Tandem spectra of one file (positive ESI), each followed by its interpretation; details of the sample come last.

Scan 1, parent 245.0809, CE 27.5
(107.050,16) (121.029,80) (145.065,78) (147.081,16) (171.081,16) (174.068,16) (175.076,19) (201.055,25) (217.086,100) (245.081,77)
Assigned ions: 217.086 C13H13O3+, 201.055 C12H9O3+, 175.076 C11H11O2+, 171.081 C12H11O+, 145.065 C10H9O+, 121.029 C7H5O2+. C14H13O4+; most likely C14H12O4 as [M+H]+. No structure assigned.

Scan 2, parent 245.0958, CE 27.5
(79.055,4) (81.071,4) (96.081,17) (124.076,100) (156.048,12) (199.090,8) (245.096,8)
C10H17N2O3S+; most likely C10H16N2O3S as [M+H]+. No structure assigned. Class: Carboxylic acids and derivatives.
Chance of each structure for C10H16N2O3S [M+H]+: 0.16 NC(CSC1CC(=O)N2CCCC12)C(=O)O (in silico); 0.03 CCC(C)(O)C(=CC#N)SCC(N)C(=O)O; 0.81 other

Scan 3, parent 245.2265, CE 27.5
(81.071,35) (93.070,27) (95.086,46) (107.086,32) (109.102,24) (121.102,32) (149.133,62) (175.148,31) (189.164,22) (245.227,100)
Composition C18H29+; not identified further.

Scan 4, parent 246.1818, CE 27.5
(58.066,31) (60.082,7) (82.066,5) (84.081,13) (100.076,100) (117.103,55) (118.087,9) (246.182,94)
Fragment formulas: 118.087 C5H12NO2+, 117.103 C5H13N2O+, 100.076 C5H10NO+, 84.081 C5H10N+, 60.082 C3H10N+, 58.066 C3H8N+. Composition C11H24N3O3+; not identified further.
Chance of each structure for C11H24N3O3 [M]+: 0.22 C[N+](C)(C)CC(=O)NCCCCC(N)C(=O)O; 0.12 C[N+](C)(C)CC(=O)NC(CCCCN)C(=O)O (in silico); 0.66 other

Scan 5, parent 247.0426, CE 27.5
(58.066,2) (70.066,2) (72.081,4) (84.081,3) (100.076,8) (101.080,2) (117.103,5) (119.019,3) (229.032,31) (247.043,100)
C7H12NaO8+; most likely C7H12O8 as [M+Na]+. No structure assigned.
Chance of each structure for C7H12O8 [M+Na]+: 0.15 O=C(O)OCC1OC(O)C(O)C(O)C1O; 0.08 2,3-dihydroxy-3-(3,4,5-trihydroxyoxolan-2-yl)propanoic acid, O=C(O)C(O)C(O)C1OC(O)C(O)C1O; 0.05 2,3,4,5,6-pentahydroxy-7-oxoheptanoic acid, O=CC(O)C(O)C(O)C(O)C(O)C(=O)O; 0.03 O=C(O)C(O)C1OC(O)C(O)C(O)C1O (in silico); 0.69 other

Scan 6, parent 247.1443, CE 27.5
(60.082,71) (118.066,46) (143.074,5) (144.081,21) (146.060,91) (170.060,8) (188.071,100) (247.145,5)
The precursor loses C3H9N (trimethylamine) to 188.071. Characteristic ions: 60.082 protonated trimethylamine. Putatively Hypaphorine (C14H18N2O2, [M+H]+): C[N+](C)(C)C(Cc1c[nH]c2ccccc12)C(=O)[O-].

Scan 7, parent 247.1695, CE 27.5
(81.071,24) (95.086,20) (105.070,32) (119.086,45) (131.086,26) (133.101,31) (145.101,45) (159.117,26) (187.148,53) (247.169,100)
Peaks explained: 187.148 C14H19+, 119.086 C9H11+. Composition C16H23O2+; not identified further.

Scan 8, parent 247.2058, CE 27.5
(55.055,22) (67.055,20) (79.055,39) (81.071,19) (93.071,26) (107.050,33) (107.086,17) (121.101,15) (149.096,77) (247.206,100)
Composition C17H27O+; not identified further.

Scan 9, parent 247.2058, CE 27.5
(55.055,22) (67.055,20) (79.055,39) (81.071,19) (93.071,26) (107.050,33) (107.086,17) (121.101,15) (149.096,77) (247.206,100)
Composition C17H27O+; not identified further.

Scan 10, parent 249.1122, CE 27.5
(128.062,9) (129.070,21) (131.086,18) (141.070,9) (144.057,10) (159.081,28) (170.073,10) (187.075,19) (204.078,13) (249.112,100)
Composition C14H17O4+; not identified further.

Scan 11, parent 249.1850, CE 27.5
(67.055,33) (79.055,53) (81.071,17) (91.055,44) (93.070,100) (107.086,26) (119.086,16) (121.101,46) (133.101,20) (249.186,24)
Composition C16H25O2+; not identified further.

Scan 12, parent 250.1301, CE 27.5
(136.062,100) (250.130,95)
C11H16N5O2+; most likely C11H15N5O2 as [M+H]+. No structure assigned.

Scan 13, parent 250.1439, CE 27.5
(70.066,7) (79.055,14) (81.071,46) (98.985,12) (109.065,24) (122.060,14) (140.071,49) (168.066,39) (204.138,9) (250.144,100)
Composition C14H20NO3+; not identified further. Class: Carboxylic acids and derivatives.

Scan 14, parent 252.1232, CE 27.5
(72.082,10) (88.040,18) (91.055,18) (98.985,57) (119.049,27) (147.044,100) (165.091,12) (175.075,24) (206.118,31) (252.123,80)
C13H18NO4+; most likely C13H17NO4 as [M+H]+. No structure assigned.
Chance of each structure for C13H17NO4 [M+H]+: 0.13 CCC1c2cc(O)c(O)cc2CC(C(=O)O)N1C (in silico); 0.05 CN1C(C(=O)O)Cc2cc(O)c(O)cc2C1(C)C (in silico); 0.03 CCC1(C)NC(C(=O)O)Cc2cc(O)c(O)cc21; 0.79 other

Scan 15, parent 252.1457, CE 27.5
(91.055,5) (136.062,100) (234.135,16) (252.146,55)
Fragment formulas: 234.135 C11H16N5O+, 136.062 C5H6N5+, 91.055 C7H7+. C11H18N5O2+; most likely C11H17N5O2 as [M+H]+. No structure assigned.

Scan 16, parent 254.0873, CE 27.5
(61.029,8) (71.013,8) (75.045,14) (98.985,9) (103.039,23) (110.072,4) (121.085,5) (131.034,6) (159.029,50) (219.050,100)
Fragments: 219.050 C8H11O7+, 159.029 C6H7O5+, 103.039 C4H7O3+, 75.045 C3H7O2+. C8H16NO8+; most likely C8H12O8 as [M+NH4]+. No structure assigned.
Chance of each structure for C8H12O8 [M+NH4]+: 0.13 COC(=O)C(O)C(O)(C(=O)OC)C(=O)OC (in silico); 0.09 COC(=O)C(O)C(O)(CC(=O)O)C(=O)OC; 0.78 other

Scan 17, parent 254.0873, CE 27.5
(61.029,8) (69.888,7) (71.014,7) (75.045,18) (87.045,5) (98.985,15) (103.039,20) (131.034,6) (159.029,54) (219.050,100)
C8H16NO8+; most likely C8H12O8 as [M+NH4]+. No structure assigned.
Chance of each structure for C8H12O8 [M+NH4]+: 0.13 COC(=O)C(O)C(O)(C(=O)OC)C(=O)OC (in silico); 0.09 COC(=O)C(O)C(O)(CC(=O)O)C(=O)OC; 0.78 other

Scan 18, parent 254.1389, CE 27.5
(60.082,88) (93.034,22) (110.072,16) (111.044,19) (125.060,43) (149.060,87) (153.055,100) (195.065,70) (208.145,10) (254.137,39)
Composition C13H20NO4+; not identified further.

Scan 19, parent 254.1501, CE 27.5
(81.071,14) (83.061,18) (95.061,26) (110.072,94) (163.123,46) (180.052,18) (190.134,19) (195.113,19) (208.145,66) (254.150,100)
C12H20N3O3+; most likely C12H19N3O3 as [M+H]+. No structure assigned. Class: Carboxylic acids and derivatives.

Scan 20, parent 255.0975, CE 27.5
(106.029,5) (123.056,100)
The precursor loses C5H8O4 (an anhydropentose) to 123.056. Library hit: Nicotinamide riboside; C11H15N2O5; [M]+; c1cc(C(N)=O)c[n+](C2OC(CO)C(O)C2O)c1. Compound class: Organic oxygen compounds > Organooxygen compounds.

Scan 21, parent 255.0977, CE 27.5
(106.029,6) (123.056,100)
Putatively Nicotinamide riboside (C11H15N2O5, [M]+): NC(=O)c1ccc[n+](C2OC(CO)C(O)C2O)c1.

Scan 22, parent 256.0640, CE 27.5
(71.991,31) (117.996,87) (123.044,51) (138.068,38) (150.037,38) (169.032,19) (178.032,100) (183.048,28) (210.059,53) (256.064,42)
Peaks explained: 210.059 C10H12NO2S+, 178.032 C9H8NOS+, 123.044 C7H7O2+, 117.996 C3H4NO2S+. C11H14NO4S+; most likely C11H13NO4S as [M+H]+. No structure assigned.

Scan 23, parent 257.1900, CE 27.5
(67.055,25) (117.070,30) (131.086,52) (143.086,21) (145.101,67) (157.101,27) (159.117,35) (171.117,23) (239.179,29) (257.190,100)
Assigned ions: 159.117 C12H15+, 145.101 C11H13+, 131.086 C10H11+. Level 3: related to the [M+H-H2O]+ ion of Androsterone, CC12CCC3C(CCC4CC(O)CCC43C)C1CCC2=O, with -CH4 (-16.0313 Da). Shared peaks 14, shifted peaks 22. That gives C18H25O+. The formula is firmer than the structure.

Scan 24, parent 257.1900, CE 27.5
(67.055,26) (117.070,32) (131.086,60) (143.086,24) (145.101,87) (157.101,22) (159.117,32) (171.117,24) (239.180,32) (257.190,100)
Composition C18H25O+; not identified further.

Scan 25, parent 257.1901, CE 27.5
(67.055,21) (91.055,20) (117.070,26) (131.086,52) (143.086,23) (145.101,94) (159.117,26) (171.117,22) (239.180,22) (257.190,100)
Composition C18H25O+; not identified further.

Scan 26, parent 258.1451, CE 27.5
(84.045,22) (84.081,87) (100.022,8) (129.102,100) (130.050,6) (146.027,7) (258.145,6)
Peaks explained: 129.102 C6H13N2O+, 84.081 C5H10N+, 84.045 C4H6NO+. Composition C11H20N3O4+; not identified further. Class: Carboxylic acids and derivatives.
Chance of each structure for C11H21N3O5 [M+H-H2O]+: 0.13 gamma-Glutamyllysine, NCCCCC(NC(=O)CCC(N)C(=O)O)C(=O)O; 0.87 other

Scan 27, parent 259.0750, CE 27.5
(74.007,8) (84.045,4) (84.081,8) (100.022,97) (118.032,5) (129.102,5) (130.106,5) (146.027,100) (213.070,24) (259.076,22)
Composition C10H15N2O4S+; not identified further. Class: Carboxylic acids and derivatives.

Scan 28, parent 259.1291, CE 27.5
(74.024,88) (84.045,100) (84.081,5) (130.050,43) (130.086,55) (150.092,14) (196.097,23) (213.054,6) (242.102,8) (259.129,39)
C11H19N2O5+; most likely C11H18N2O5 as [M+H]+. No structure assigned.
Chance of each structure for C11H18N2O5 [M+H]+: 0.12 C=C(C)CC(NC(=O)CCC(N)C(=O)O)C(=O)O (in silico); 0.88 other

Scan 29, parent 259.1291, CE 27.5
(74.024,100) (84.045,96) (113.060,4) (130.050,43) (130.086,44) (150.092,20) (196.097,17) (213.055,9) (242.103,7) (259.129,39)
C11H19N2O5+; most likely C11H18N2O5 as [M+H]+. No structure assigned. Class: Carboxylic acids and derivatives.
Chance of each structure for C11H18N2O5 [M+H]+: 0.12 C=C(C)CC(NC(=O)CCC(N)C(=O)O)C(=O)O (in silico); 0.88 other

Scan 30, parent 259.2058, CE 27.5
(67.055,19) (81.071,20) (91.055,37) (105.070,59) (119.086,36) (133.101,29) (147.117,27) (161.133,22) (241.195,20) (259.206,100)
Fragments: 105.070 C8H9+, 91.055 C7H7+. Composition C18H27O+; not identified further.

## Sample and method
Species named by the depositors: Pterocarpus macrocarpus
Instrument: Q Exactive
Dataset: Reference metabolome of Pterocarpus macrocarpus, several tissues, redundant spectra removed
